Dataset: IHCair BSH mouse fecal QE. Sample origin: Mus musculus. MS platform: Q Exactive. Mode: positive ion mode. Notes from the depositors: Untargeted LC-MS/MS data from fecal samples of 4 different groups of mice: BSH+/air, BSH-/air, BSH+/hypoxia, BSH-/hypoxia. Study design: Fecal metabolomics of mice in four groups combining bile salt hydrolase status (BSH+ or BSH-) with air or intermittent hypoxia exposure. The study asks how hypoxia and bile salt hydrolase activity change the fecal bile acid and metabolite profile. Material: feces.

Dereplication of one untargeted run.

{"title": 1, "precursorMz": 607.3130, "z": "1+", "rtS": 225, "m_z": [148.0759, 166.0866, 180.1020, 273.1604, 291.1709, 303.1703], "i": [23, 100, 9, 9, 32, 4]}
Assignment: Ion formula C33H43N4O7+; adduct and structure open. (p = 0.97).
Peak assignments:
303.1703 C17H23N2O3+
291.1709 C16H23N2O3+
273.1604 C16H21N2O2+
180.1020 C10H14NO2+
166.0866 C9H12NO2+
148.0759 C9H10NO+

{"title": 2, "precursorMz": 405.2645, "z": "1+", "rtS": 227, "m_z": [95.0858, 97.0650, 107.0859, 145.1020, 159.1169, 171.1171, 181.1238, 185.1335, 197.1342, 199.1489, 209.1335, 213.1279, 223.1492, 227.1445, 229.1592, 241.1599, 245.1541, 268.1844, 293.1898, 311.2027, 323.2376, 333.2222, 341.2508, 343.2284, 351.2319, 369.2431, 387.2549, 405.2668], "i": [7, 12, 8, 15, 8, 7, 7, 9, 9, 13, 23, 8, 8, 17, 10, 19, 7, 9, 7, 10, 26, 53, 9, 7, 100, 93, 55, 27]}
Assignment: Likely formula C24H36O5 ([M+H]+, ion C24H37O5+). (p = 0.83).
Candidates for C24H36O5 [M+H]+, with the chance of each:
0.15 12alpha-hydroxy-3,7-diketocholanic acid, CC(CCC(=O)O)C1CCC2C3C(=O)CC4CC(=O)CCC4(C)C3CC(O)C12C
0.09 3alpha,12alpha-Dihydroxy-6-oxo-5beta-chol-7-en-24-oic Acid, CC(CCC(=O)O)C1CCC2C3=CC(=O)C4CC(O)CCC4(C)C3CC(O)C21C
0.04 6,7-diketolithocholic acid, CC(CCC(=O)O)C1CCC2C3C(=O)C(=O)C4CC(O)CCC4(C)C3CCC12C
0.04 3alpha-Hydroxy-1,7-dioxo-5beta-cholan-24-oic Acid, CC(CCC(=O)O)C1CCC2C3C(=O)CC4CC(O)CC(=O)C4(C)C3CCC12C
0.03 2beta,3beta-Dihydroxy-6-oxo-5alpha-chol-7-en-24-oic acid, CC(CCC(=O)O)C1CCC2C3=CC(=O)C4CC(O)C(O)CC4(C)C3CCC21C
0.65 none of these
Peak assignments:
405.2668 precursor
387.2549 C24H35O4+
369.2431 C24H33O3+
351.2319 C24H31O2+
343.2284 C22H31O3+
333.2222 C24H29O+
323.2376 C23H31O+
293.1898 C21H25O+
245.1541 C16H21O2+
241.1599 C17H21O+
229.1592 C16H21O+
213.1279 C15H17O+
209.1335 C16H17+
199.1489 C15H19+
185.1335 C14H17+
171.1171 C13H15+
159.1169 C12H15+
145.1020 C11H13+
107.0859 C8H11+
97.0650 C6H9O+
95.0858 C7H11+

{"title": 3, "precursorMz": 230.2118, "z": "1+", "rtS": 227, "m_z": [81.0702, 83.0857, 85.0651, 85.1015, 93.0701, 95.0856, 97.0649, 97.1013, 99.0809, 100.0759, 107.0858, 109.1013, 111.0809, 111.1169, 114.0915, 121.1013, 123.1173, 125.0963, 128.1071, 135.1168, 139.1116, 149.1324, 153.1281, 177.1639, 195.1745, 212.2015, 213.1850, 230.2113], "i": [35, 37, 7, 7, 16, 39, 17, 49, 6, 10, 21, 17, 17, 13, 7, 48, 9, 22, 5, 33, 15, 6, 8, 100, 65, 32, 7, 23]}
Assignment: Ion formula C13H28NO2+; adduct and structure open. (p = 0.99).
Peak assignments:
230.2113 precursor
213.1850 C13H25O2+
212.2015 C13H26NO+
195.1745 C13H23O+
177.1639 C13H21+
153.1281 C10H17O+
149.1324 C11H17+
135.1168 C10H15+
128.1071 C7H14NO+
125.0963 C8H13O+
123.1173 C9H15+
121.1013 C9H13+
114.0915 C6H12NO+
111.1169 C8H15+
111.0809 C7H11O+
109.1013 C8H13+
107.0858 C8H11+
100.0759 C5H10NO+
99.0809 C6H11O+
97.1013 C7H13+
97.0649 C6H9O+
95.0856 C7H11+
93.0701 C7H9+
85.1015 C6H13+
85.0651 C5H9O+
83.0857 C6H11+
81.0702 C6H9+

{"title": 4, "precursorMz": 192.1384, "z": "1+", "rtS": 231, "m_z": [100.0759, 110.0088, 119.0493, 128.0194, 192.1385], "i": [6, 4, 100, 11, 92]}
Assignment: Ion formula C12H18NO+; adduct and structure open. (p = 1.00).
Peak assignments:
192.1385 precursor
119.0493 C8H7O+
100.0759 C5H10NO+

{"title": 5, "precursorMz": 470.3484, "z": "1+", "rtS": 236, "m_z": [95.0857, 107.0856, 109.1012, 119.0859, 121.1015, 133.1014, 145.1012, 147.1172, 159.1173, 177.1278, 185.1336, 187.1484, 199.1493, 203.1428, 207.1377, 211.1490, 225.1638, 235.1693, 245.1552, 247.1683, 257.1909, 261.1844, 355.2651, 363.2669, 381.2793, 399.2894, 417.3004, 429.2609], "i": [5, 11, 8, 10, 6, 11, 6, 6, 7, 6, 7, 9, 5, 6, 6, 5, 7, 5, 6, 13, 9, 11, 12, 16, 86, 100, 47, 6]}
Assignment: Likely formula C26H44O6 ([M+NH4]+, ion C26H48NO6+). (p = 0.97).
Candidates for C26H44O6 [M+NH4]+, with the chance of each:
0.10 CCC1C(O)C2C(CC(O)C3(C)C2CC(O)C3C(C)CCC(=O)O)C2(C)CCC(O)CC12
0.03 CCC1C(O)C2C(CC(O)C3(C)C(CCC(CO)C(=O)O)CCC23)C2(C)CCC(O)CC12
0.03 CCC1C(O)C2C(CC(O)C3(C)C(C(C)CC(O)C(=O)O)CCC23)C2(C)CCC(O)CC12
0.03 CC(O)C1C(O)C2C(CC(O)C3(C)C(C(C)CCC(=O)O)CCC23)C2(C)CCC(O)CC12 (in silico)
0.81 none of these
Peak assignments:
417.3004 C26H41O4+
399.2894 C26H39O3+
381.2793 C26H37O2+
355.2651 C24H35O2+
257.1909 C18H25O+
235.1693 C15H23O2+
225.1638 C17H21+
211.1490 C16H19+
207.1377 C13H19O2+
203.1428 C14H19O+
199.1493 C15H19+
187.1484 C14H19+
185.1336 C14H17+
177.1278 C12H17O+
159.1173 C12H15+
147.1172 C11H15+
145.1012 C11H13+
133.1014 C10H13+
121.1015 C9H13+
119.0859 C9H11+
109.1012 C8H13+
107.0856 C8H11+
95.0857 C7H11+

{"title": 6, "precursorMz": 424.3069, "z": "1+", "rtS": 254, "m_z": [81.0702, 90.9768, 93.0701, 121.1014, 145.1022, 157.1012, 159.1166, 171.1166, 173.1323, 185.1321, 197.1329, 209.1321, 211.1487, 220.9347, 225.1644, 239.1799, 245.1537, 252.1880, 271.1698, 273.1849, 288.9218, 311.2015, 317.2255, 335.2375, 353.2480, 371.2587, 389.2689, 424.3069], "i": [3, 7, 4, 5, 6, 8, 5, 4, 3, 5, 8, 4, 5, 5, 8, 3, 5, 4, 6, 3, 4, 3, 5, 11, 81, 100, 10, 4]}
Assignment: Ion formula C24H42NO5+; adduct and structure open. Likely class: Steroids and steroid derivatives. (p = 1.00).
Peak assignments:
424.3069 precursor
389.2689 C24H37O4+
371.2587 C24H35O3+
353.2480 C24H33O2+
335.2375 C24H31O+
225.1644 C17H21+
211.1487 C16H19+
197.1329 C15H17+
185.1321 C14H17+
159.1166 C12H15+
157.1012 C12H13+
145.1022 C11H13+
121.1014 C9H13+

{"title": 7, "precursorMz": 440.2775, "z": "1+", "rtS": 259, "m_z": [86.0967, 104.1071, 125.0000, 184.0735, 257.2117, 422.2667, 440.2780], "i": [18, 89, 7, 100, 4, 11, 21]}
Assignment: LPC 12:0, C20H42NO7P, [M+H]+; lysophosphatidylcholine by its class-specific fragments.
Peak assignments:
440.2780 precursor
422.2667 C20H41NO6P+
257.2117 C15H29O3+
184.0735 C5H15NO4P+
125.0000 C2H6O4P+
104.1071 C5H14NO+
86.0967 C5H12N+

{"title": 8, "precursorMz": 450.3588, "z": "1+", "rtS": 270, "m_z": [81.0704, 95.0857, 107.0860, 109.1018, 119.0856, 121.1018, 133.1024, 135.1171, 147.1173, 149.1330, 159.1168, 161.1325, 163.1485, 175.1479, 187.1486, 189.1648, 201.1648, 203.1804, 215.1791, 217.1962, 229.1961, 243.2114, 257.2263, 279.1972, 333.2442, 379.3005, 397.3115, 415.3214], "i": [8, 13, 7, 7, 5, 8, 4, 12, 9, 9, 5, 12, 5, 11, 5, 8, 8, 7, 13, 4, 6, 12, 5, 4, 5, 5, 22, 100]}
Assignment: Ion formula C27H48NO4+; adduct and structure open. (p = 0.99).
Peak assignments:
415.3214 C27H43O3+
397.3115 C27H41O2+
379.3005 C27H39O+
333.2442 C21H33O3+
257.2263 C19H29+
243.2114 C18H27+
229.1961 C17H25+
215.1791 C16H23+
203.1804 C15H23+
201.1648 C15H21+
189.1648 C14H21+
187.1486 C14H19+
175.1479 C13H19+
163.1485 C12H19+
161.1325 C12H17+
159.1168 C12H15+
149.1330 C11H17+
147.1173 C11H15+
135.1171 C10H15+
133.1024 C10H13+
121.1018 C9H13+
119.0856 C9H11+
109.1018 C8H13+
107.0860 C8H11+
95.0857 C7H11+
81.0704 C6H9+

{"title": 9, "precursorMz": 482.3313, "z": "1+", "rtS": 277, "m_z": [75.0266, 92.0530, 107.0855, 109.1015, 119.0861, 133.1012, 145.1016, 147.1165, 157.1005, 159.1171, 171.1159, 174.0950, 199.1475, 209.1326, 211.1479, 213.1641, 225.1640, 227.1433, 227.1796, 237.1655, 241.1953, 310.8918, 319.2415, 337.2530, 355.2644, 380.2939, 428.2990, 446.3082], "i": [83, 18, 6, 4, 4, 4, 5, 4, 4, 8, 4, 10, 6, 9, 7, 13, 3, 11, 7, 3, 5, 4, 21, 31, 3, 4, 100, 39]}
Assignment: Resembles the [M+H]+ spectrum of Met-CA (CSCCC(NC(=O)CCC(C)C1CCC2C3C(O)CC4CC(O)CCC4(C)C3CC(O)C12C)C(=O)O, m/z 540.3353); the precursor differs by -C2H2O2. That gives C27H47NO4S ([M+H]+). The link is tentative.
Peak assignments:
446.3082 C27H44NO2S+
428.2990 C27H42NOS+
380.2939 C26H38NO+
337.2530 C24H33O+
319.2415 C24H31+
241.1953 C18H25+
227.1796 C17H23+
227.1433 C16H19O+
225.1640 C17H21+
213.1641 C16H21+
211.1479 C16H19+
209.1326 C16H17+
199.1475 C15H19+
174.0950 C8H16NOS+
159.1171 C12H15+
157.1005 C12H13+
147.1165 C11H15+
145.1016 C11H13+
133.1012 C10H13+
119.0861 C9H11+
107.0855 C8H11+
92.0530 C3H10NS+
75.0266 C3H7S+

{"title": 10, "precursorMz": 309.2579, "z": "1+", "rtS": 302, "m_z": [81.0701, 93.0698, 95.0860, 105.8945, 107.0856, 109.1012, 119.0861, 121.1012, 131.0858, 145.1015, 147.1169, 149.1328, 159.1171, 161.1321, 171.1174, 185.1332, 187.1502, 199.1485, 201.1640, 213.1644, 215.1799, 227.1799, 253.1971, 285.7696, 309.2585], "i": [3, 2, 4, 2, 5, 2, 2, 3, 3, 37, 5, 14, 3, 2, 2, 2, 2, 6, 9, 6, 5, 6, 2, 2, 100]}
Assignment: Ion formula C23H33+; adduct and structure open. May be an in-source fragment. (p = 0.96).
Peak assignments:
309.2585 precursor
227.1799 C17H23+
215.1799 C16H23+
213.1644 C16H21+
201.1640 C15H21+
199.1485 C15H19+
185.1332 C14H17+
171.1174 C13H15+
161.1321 C12H17+
159.1171 C12H15+
149.1328 C11H17+
147.1169 C11H15+
145.1015 C11H13+
131.0858 C10H11+
121.1012 C9H13+
119.0861 C9H11+
109.1012 C8H13+
107.0856 C8H11+
95.0860 C7H11+
93.0698 C7H9+
81.0701 C6H9+

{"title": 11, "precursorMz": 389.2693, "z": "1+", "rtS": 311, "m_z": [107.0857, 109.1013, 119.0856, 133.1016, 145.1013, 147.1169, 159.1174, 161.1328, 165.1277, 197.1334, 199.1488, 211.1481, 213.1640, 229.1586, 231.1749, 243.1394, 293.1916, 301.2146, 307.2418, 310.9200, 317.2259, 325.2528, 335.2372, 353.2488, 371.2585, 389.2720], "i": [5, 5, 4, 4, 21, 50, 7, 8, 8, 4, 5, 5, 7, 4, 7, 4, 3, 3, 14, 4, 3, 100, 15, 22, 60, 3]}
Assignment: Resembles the [M+H]+ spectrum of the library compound (CC(CCC(=O)OCC=CCO)C1CCC2C3C(O)CC4CC(O)CCC4(C)C3CC(=O)C12C, m/z 477.3211); the precursor differs by -C4H8O2. So [M+H]+ of C24H36O4. Treat the relationship as a lead only.
Peak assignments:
389.2720 precursor
371.2585 C24H35O3+
353.2488 C24H33O2+
335.2372 C24H31O+
325.2528 C23H33O+
317.2259 C24H29+
307.2418 C23H31+
293.1916 C21H25O+
243.1394 C16H19O2+
231.1749 C16H23O+
213.1640 C16H21+
211.1481 C16H19+
199.1488 C15H19+
197.1334 C15H17+
161.1328 C12H17+
159.1174 C12H15+
147.1169 C11H15+
145.1013 C11H13+
133.1016 C10H13+
119.0856 C9H11+
109.1013 C8H13+
107.0857 C8H11+

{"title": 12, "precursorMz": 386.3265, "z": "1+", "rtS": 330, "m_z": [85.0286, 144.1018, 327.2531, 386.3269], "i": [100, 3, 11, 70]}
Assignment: Level 3: CAR 15:0 | C22H43NO4 | [M+H]+.
Peak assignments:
386.3269 precursor
327.2531 C19H35O4+
85.0286 C4H5O2+

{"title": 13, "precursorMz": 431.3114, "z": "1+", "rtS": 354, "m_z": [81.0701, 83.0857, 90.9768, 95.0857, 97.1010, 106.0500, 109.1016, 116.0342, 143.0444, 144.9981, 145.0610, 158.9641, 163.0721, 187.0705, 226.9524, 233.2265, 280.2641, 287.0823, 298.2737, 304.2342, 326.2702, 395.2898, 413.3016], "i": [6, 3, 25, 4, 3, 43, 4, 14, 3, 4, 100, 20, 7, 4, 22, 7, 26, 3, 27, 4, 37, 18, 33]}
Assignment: Likely formula C22H42N2O6 ([M+H]+, ion C22H43N2O6+). (p = 0.99).
Candidates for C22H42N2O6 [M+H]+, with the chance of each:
0.30 N-3-hydroxy-13-methyl-hexadecanoyl glycyl-serine, CC(C)CCCCCCCCCCCC(O)CC(=O)NCC(=O)NC(CO)C(=O)O
0.03 CCCCCCCCCCCCCCC(O)CC(=O)NCC(=O)NC(CO)C(=O)O (in silico)
0.03 CCCC(C)CCCCCCCCCC(O)CC(=O)NCC(=O)NC(CO)C(=O)O
0.64 none of these
Peak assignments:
413.3016 C22H41N2O5+
395.2898 C22H39N2O4+
326.2702 C19H36NO3+
298.2737 C18H36NO2+
280.2641 C18H34NO+
233.2265 C17H29+
163.0721 C5H11N2O4+
145.0610 C5H9N2O3+
116.0342 C4H6NO3+
106.0500 C3H8NO3+
95.0857 C7H11+
81.0701 C6H9+

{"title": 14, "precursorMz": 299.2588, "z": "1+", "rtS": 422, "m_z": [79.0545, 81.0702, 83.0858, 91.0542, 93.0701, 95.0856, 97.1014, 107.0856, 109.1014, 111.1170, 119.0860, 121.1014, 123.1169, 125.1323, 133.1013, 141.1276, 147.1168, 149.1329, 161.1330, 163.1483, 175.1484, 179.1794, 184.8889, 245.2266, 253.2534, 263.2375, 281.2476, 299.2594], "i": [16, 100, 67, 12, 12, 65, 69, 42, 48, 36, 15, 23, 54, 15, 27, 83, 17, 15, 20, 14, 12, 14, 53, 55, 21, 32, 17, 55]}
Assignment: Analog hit: FA 18:2 | [M+H]+ | delta +18.0106 | +H2O. Ion formula C18H35O3+. Reads as water added: a hydrated form, or a less dehydrated ion of the same compound. The link is tentative.
Peak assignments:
299.2594 precursor
281.2476 C18H33O2+
263.2375 C18H31O+
245.2266 C18H29+
179.1794 C13H23+
163.1483 C12H19+
161.1330 C12H17+
149.1329 C11H17+
147.1168 C11H15+
141.1276 C9H17O+
133.1013 C10H13+
125.1323 C9H17+
123.1169 C9H15+
121.1014 C9H13+
119.0860 C9H11+
111.1170 C8H15+
109.1014 C8H13+
107.0856 C8H11+
97.1014 C7H13+
95.0856 C7H11+
93.0701 C7H9+
83.0858 C6H11+
81.0702 C6H9+

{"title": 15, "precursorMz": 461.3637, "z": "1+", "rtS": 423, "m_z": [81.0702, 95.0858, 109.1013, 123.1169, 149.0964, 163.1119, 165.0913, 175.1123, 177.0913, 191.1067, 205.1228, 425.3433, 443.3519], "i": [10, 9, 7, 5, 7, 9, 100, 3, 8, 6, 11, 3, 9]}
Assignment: Ion formula C29H49O4+; adduct and structure open. Likely class: Prenol lipids. (p = 1.00).
Peak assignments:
443.3519 C29H47O3+
205.1228 C13H17O2+
191.1067 C12H15O2+
177.0913 C11H13O2+
165.0913 C10H13O2+
163.1119 C11H15O+
149.0964 C10H13O+
123.1169 C9H15+
109.1013 C8H13+
95.0858 C7H11+
81.0702 C6H9+

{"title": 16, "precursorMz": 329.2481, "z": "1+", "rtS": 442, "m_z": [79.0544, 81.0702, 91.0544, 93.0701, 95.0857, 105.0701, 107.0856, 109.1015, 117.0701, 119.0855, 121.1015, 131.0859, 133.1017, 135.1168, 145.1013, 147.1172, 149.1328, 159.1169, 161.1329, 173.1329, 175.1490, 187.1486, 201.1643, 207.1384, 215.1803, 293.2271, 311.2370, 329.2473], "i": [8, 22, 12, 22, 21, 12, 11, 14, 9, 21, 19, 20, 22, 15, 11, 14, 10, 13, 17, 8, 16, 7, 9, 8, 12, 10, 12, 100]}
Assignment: Ion formula C22H33O2+; adduct and structure open. (p = 1.00).
Peak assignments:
329.2473 precursor
311.2370 C22H31O+
293.2271 C22H29+
215.1803 C16H23+
207.1384 C13H19O2+
201.1643 C15H21+
187.1486 C14H19+
175.1490 C13H19+
173.1329 C13H17+
161.1329 C12H17+
159.1169 C12H15+
149.1328 C11H17+
147.1172 C11H15+
145.1013 C11H13+
135.1168 C10H15+
133.1017 C10H13+
131.0859 C10H11+
121.1015 C9H13+
119.0855 C9H11+
117.0701 C9H9+
109.1015 C8H13+
107.0856 C8H11+
105.0701 C8H9+
95.0857 C7H11+
93.0701 C7H9+
91.0544 C7H7+
81.0702 C6H9+
79.0544 C6H7+

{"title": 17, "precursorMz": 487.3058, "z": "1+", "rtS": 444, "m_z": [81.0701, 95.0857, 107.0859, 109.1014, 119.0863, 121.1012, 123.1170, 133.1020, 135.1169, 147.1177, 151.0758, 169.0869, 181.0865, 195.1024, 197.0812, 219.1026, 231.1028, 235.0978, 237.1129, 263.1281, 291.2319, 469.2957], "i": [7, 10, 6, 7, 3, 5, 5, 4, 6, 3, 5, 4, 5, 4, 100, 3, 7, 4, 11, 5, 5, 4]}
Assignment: Ion formula C29H43O6+; adduct and structure open. Likely class: Prenol lipids. (p = 1.00).
Peak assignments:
469.2957 C29H41O5+
291.2319 C19H31O2+
263.1281 C15H19O4+
237.1129 C13H17O4+
231.1028 C14H15O3+
197.0812 C10H13O4+
195.1024 C11H15O3+
181.0865 C10H13O3+
151.0758 C9H11O2+
135.1169 C10H15+
133.1020 C10H13+
123.1170 C9H15+
121.1012 C9H13+
109.1014 C8H13+
107.0859 C8H11+
95.0857 C7H11+
81.0701 C6H9+

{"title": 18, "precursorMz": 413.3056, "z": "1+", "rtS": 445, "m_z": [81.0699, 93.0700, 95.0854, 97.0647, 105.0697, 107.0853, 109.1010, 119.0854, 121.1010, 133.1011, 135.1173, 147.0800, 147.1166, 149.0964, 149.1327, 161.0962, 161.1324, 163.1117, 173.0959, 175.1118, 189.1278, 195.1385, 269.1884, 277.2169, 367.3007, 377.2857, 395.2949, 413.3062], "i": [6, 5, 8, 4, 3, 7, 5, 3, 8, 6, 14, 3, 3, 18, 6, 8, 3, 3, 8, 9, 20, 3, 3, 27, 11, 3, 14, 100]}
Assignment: Likely formula C27H40O3 ([M+H]+, ion C27H41O3+). (p = 0.92).
Candidates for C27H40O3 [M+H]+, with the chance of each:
0.15 CC(CCCC(C)C1CCC2C3C=CC4=CC(=O)CCC4(C)C3CCC12C)C(=O)O (in silico)
0.04 COC(=O)CCCCC(C)C1CCC2C3C=CC4=CC(=O)CCC4(C)C3CCC12C
0.81 none of these
Peak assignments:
413.3062 precursor
395.2949 C27H39O2+
377.2857 C27H37O+
367.3007 C26H39O+
277.2169 C18H29O2+
195.1385 C12H19O2+
189.1278 C13H17O+
175.1118 C12H15O+
173.0959 C12H13O+
163.1117 C11H15O+
161.1324 C12H17+
161.0962 C11H13O+
149.1327 C11H17+
149.0964 C10H13O+
147.1166 C11H15+
147.0800 C10H11O+
135.1173 C10H15+
133.1011 C10H13+
121.1010 C9H13+
119.0854 C9H11+
109.1010 C8H13+
107.0853 C8H11+
105.0697 C8H9+
97.0647 C6H9O+
95.0854 C7H11+
93.0700 C7H9+
81.0699 C6H9+

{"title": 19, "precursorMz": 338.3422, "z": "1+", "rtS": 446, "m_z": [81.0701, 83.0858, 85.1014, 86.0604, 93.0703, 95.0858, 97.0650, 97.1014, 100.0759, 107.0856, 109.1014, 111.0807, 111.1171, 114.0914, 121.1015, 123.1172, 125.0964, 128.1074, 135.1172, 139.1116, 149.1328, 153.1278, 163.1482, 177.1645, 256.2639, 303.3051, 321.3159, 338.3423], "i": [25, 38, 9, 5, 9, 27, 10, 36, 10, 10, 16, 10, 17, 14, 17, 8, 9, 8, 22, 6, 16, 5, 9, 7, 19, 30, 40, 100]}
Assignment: Likely formula C22H43NO ([M+H]+, ion C22H44NO+). (p = 0.97).
Peak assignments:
338.3423 precursor
321.3159 C22H41O+
303.3051 C22H39+
256.2639 C16H34NO+
177.1645 C13H21+
163.1482 C12H19+
153.1278 C10H17O+
149.1328 C11H17+
139.1116 C9H15O+
135.1172 C10H15+
128.1074 C7H14NO+
125.0964 C8H13O+
123.1172 C9H15+
121.1015 C9H13+
114.0914 C6H12NO+
111.1171 C8H15+
111.0807 C7H11O+
109.1014 C8H13+
107.0856 C8H11+
100.0759 C5H10NO+
97.1014 C7H13+
97.0650 C6H9O+
95.0858 C7H11+
93.0703 C7H9+
86.0604 C4H8NO+
85.1014 C6H13+
83.0858 C6H11+
81.0701 C6H9+

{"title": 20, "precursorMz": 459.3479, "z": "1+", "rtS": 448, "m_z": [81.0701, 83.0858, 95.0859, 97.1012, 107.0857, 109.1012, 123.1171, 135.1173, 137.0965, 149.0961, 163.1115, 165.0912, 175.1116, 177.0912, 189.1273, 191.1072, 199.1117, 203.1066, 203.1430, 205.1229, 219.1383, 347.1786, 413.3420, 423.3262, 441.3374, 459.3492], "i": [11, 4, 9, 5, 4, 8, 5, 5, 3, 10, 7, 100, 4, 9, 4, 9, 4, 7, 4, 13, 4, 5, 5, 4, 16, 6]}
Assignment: Ion formula C29H47O4+; adduct and structure open. (p = 1.00).
Peak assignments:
459.3492 precursor
441.3374 C29H45O3+
423.3262 C29H43O2+
413.3420 C28H45O2+
219.1383 C14H19O2+
205.1229 C13H17O2+
203.1066 C13H15O2+
199.1117 C14H15O+
191.1072 C12H15O2+
189.1273 C13H17O+
177.0912 C11H13O2+
165.0912 C10H13O2+
163.1115 C11H15O+
149.0961 C10H13O+
135.1173 C10H15+
123.1171 C9H15+
109.1012 C8H13+
107.0857 C8H11+
97.1012 C7H13+
95.0859 C7H11+
83.0858 C6H11+
81.0701 C6H9+

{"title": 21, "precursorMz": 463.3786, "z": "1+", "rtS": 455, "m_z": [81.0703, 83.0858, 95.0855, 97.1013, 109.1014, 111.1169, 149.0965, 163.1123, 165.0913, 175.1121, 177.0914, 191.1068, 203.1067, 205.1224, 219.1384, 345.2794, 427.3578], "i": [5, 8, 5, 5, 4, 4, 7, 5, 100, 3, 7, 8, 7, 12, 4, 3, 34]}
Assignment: Likely formula C29H50O4 ([M+H]+, ion C29H51O4+). Likely class: Prenol lipids. (p = 0.97).
Candidates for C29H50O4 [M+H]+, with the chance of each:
0.24 Cc1c(C)c2c(c(C)c1O)CCC(C)(CCCC(C)CCCC(C)(O)CCCC(C)(C)O)O2
0.09 Cc1c(C)c2c(c(C)c1O)CCC(C)(CCCC(C)CC(O)CC(C)CCCC(C)(C)O)O2
0.67 none of these
Peak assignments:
427.3578 C29H47O2+
219.1384 C14H19O2+
205.1224 C13H17O2+
203.1067 C13H15O2+
191.1068 C12H15O2+
177.0914 C11H13O2+
165.0913 C10H13O2+
163.1123 C11H15O+
149.0965 C10H13O+
111.1169 C8H15+
97.1013 C7H13+
95.0855 C7H11+
83.0858 C6H11+
81.0703 C6H9+

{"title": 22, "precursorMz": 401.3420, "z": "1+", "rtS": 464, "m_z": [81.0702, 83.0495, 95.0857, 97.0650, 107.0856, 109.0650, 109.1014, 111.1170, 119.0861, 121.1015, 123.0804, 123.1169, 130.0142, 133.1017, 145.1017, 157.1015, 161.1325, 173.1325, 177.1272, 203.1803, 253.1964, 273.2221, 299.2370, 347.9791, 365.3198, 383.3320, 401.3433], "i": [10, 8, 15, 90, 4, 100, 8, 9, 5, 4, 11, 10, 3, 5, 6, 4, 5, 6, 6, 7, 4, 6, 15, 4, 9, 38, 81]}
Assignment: Ion formula C27H45O2+; adduct and structure open. (p = 1.00).
Peak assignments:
401.3433 precursor
383.3320 C27H43O+
365.3198 C27H41+
299.2370 C21H31O+
273.2221 C19H29O+
203.1803 C15H23+
177.1272 C12H17O+
173.1325 C13H17+
161.1325 C12H17+
157.1015 C12H13+
145.1017 C11H13+
133.1017 C10H13+
123.1169 C9H15+
123.0804 C8H11O+
119.0861 C9H11+
111.1170 C8H15+
109.1014 C8H13+
109.0650 C7H9O+
97.0650 C6H9O+
95.0857 C7H11+
83.0495 C5H7O+
81.0702 C6H9+

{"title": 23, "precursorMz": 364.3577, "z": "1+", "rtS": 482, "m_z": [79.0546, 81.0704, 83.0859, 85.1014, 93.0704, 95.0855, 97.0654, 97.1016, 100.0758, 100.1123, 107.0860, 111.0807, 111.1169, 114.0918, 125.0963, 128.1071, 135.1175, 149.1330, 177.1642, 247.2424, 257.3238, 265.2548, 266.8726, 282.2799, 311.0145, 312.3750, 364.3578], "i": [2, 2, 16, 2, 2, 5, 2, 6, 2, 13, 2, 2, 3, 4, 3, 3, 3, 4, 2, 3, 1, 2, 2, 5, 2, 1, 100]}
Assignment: Likely formula C24H45NO ([M+H]+, ion C24H46NO+). (p = 0.86).
Peak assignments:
364.3578 precursor
282.2799 C18H36NO+
247.2424 C18H31+
177.1642 C13H21+
149.1330 C11H17+
135.1175 C10H15+
128.1071 C7H14NO+
125.0963 C8H13O+
114.0918 C6H12NO+
111.1169 C8H15+
111.0807 C7H11O+
107.0860 C8H11+
100.1123 C6H14N+
100.0758 C5H10NO+
97.1016 C7H13+
97.0654 C6H9O+
95.0855 C7H11+
93.0704 C7H9+
85.1014 C6H13+
83.0859 C6H11+
81.0704 C6H9+
79.0546 C6H7+

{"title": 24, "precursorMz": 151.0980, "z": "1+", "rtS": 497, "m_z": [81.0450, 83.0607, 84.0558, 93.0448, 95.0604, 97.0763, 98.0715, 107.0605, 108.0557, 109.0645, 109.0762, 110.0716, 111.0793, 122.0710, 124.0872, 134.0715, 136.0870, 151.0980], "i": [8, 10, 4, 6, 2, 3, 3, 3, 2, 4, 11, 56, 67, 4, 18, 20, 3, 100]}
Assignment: Ion formula C7H11N4+; adduct and structure open. (p = 0.99).
Peak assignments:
151.0980 precursor
134.0715 C7H8N3+
124.0872 C6H10N3+
122.0710 C6H8N3+
110.0716 C5H8N3+
109.0762 C6H9N2+
93.0448 C5H5N2+
84.0558 C3H6N3+
83.0607 C4H7N2+
81.0450 C4H5N2+

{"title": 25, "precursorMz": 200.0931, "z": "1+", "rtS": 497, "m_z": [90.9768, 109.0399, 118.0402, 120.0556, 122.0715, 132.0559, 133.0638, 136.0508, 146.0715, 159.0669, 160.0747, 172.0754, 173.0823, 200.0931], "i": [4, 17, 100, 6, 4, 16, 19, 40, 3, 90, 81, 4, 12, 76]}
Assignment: Ion formula C10H10N5+; adduct and structure open. (p = 0.93).
Peak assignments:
200.0931 precursor
173.0823 C9H9N4+
160.0747 C8H8N4+•
159.0669 C8H7N4+
133.0638 C7H7N3+•
132.0559 C7H6N3+
122.0715 C6H8N3+
120.0556 C6H6N3+
118.0402 C6H4N3+
